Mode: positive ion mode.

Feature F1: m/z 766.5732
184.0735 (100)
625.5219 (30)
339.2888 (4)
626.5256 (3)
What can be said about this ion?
[M+H]+ of PC O-36:5, C44H80NO7P (rule-based lipid annotation).
Annotated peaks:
- m/z 625.5219 C41H69O4+
- m/z 184.0735 C5H15NO4P+

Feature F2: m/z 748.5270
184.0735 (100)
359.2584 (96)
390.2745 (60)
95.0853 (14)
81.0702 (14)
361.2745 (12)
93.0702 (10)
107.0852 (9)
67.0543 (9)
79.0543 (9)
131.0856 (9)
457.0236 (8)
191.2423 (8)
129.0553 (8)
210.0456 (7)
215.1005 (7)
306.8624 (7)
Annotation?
The ion is C43H75NO7P+. Estimated probability 0.96.
Annotated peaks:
- m/z 361.2745 C23H37O3+
- m/z 359.2584 C23H35O3+
- m/z 184.0735 C5H15NO4P+
- m/z 131.0856 C10H11+
- m/z 129.0553 C6H9O3+
- m/z 107.0852 C8H11+
- m/z 95.0853 C7H11+
- m/z 93.0702 C7H9+
- m/z 81.0702 C6H9+
- m/z 79.0543 C6H7+
- m/z 67.0543 C5H7+

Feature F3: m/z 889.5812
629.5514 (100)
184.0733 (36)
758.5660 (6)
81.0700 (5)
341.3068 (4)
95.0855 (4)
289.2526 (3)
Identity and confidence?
Not annotated.

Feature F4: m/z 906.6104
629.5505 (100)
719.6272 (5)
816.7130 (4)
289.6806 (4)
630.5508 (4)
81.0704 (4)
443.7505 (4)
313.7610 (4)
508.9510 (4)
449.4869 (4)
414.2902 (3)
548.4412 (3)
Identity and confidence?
Lipid: PI 38:3 (C47H85O13P, [M+NH4]+).
Annotated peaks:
- m/z 629.5505 C41H73O4+
- m/z 81.0704 C6H9+

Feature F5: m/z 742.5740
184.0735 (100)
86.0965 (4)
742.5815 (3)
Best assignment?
[M+H]+ of PC O-34:3, C42H80NO7P (rule-based lipid annotation).
Annotated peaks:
- m/z 742.5815 C42H81NO7P+ precursor
- m/z 184.0735 C5H15NO4P+
- m/z 86.0965 C5H12N+

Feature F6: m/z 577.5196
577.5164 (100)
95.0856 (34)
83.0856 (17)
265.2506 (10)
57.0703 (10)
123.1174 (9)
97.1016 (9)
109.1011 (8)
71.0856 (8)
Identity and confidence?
Best ion formula, uncertain: C37H69O4+.
Annotated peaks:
- m/z 577.5164 C37H69O4+ precursor
- m/z 123.1174 C9H15+
- m/z 109.1011 C8H13+
- m/z 97.1016 C7H13+
- m/z 95.0856 C7H11+
- m/z 83.0856 C6H11+
- m/z 71.0856 C5H11+
- m/z 57.0703 C4H9+

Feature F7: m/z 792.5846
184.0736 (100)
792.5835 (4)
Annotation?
No annotation.

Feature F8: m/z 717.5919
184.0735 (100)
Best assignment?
sphingomyelin; SM 35:1;O2; C40H81N2O6P; [M+H]+.
Annotated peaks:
- m/z 184.0735 C5H15NO4P+

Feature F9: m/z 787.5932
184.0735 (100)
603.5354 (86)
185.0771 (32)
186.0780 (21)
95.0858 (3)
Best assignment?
No annotation.

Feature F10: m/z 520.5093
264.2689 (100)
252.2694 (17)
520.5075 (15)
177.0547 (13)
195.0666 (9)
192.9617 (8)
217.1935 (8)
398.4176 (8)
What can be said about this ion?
The ion is C34H66NO2+. Likely class: Sphingolipids. Estimated probability 1.00.
Annotated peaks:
- m/z 520.5075 C34H66NO2+ precursor
- m/z 264.2689 C18H34N+
- m/z 252.2694 C17H34N+

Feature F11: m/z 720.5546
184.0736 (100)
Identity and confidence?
Lipid PC 31:0 (C39H78NO8P, [M+H]+); chains and positions are not fixed. Estimated probability 0.99.
Annotated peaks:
- m/z 184.0736 C5H15NO4P+

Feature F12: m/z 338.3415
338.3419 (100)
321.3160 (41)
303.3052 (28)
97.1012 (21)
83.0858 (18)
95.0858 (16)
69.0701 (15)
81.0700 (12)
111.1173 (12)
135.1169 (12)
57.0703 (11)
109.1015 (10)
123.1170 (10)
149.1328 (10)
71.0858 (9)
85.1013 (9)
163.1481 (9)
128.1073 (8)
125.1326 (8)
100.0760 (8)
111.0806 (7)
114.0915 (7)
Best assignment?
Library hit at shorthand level: FA 22:1 amide | C22H43NO | [M+H]+.
Annotated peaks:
- m/z 338.3419 C22H44NO+ precursor
- m/z 321.3160 C22H41O+
- m/z 303.3052 C22H39+
- m/z 163.1481 C12H19+
- m/z 149.1328 C11H17+
- m/z 135.1169 C10H15+
- m/z 128.1073 C7H14NO+
- m/z 125.1326 C9H17+
- m/z 123.1170 C9H15+
- m/z 114.0915 C6H12NO+
- m/z 111.1173 C8H15+
- m/z 111.0806 C7H11O+
- m/z 109.1015 C8H13+
- m/z 100.0760 C5H10NO+
- m/z 97.1012 C7H13+
- m/z 95.0858 C7H11+
- m/z 85.1013 C6H13+
- m/z 83.0858 C6H11+
- m/z 81.0700 C6H9+
- m/z 71.0858 C5H11+
- m/z 69.0701 C5H9+
- m/z 57.0703 C4H9+

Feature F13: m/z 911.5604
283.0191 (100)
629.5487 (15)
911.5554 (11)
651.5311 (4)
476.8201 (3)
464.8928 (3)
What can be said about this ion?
Lipid PI 38:3 (C47H85O13P, [M+Na]+); chains and positions are not fixed. Estimated probability 0.94.
Annotated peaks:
- m/z 911.5554 C47H85NaO13P+ precursor
- m/z 283.0191 C6H13NaO9P+

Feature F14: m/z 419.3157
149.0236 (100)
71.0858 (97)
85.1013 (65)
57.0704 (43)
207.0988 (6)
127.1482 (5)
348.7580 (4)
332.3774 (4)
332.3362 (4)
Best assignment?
The ion is best explained as C26H43O4+.
Annotated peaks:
- m/z 149.0236 C8H5O3+
- m/z 127.1482 C9H19+
- m/z 85.1013 C6H13+
- m/z 71.0858 C5H11+
- m/z 57.0704 C4H9+

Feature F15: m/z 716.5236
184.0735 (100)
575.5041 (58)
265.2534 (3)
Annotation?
The ion is C39H75NO8P+. Estimated probability 1.00.
Annotated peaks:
- m/z 575.5041 C37H67O4+
- m/z 184.0735 C5H15NO4P+

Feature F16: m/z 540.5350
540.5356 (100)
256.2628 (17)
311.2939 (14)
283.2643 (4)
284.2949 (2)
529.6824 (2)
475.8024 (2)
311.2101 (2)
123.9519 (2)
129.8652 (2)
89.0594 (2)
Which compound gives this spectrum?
The ion is C34H70NO3+. Estimated probability 0.99.
Annotated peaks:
- m/z 540.5356 C34H70NO3+ precursor
- m/z 311.2939 C20H39O2+
- m/z 284.2949 C18H38NO+
- m/z 283.2643 C18H35O2+
- m/z 256.2628 C16H34NO+

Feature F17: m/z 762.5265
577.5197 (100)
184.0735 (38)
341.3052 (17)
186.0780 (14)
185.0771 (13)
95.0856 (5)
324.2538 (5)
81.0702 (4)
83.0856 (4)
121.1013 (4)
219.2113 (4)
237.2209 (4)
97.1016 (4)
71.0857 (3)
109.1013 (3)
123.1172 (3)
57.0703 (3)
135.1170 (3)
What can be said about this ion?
Fragments are those of a phosphatidylserine. Mass fits PS 34:1, C40H76NO10P, as [M+H]+.
Annotated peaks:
- m/z 577.5197 C37H69O4+
- m/z 341.3052 C21H41O3+
- m/z 324.2538 C19H34NO3+
- m/z 95.0856 C7H11+
- m/z 83.0856 C6H11+
- m/z 81.0702 C6H9+

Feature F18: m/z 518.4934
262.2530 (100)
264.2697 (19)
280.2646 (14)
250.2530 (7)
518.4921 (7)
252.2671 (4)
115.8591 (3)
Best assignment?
The ion is C34H64NO2+. Likely class: Sphingolipids. Estimated probability 1.00.
Annotated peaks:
- m/z 518.4921 C34H64NO2+ precursor
- m/z 280.2646 C18H34NO+
- m/z 264.2697 C18H34N+
- m/z 262.2530 C18H32N+
- m/z 250.2530 C17H32N+

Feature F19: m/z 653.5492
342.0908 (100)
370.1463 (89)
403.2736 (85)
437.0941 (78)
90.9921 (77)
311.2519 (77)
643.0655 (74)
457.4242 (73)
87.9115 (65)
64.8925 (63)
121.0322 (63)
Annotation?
Not annotated.

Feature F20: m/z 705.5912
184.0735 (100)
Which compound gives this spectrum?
The ion is C39H82N2O6P+. Estimated probability 1.00.
Annotated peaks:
- m/z 184.0735 C5H15NO4P+

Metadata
Organism or sample type: Homo sapiens
MS platform: Thermo Q Exactive Orbitrap
Extract: butanol-methanol (1:1)
Strain: LNCaP AI
Material: LNCaP AI cells
Method: positive polarity, reversed-phase C18
Sample: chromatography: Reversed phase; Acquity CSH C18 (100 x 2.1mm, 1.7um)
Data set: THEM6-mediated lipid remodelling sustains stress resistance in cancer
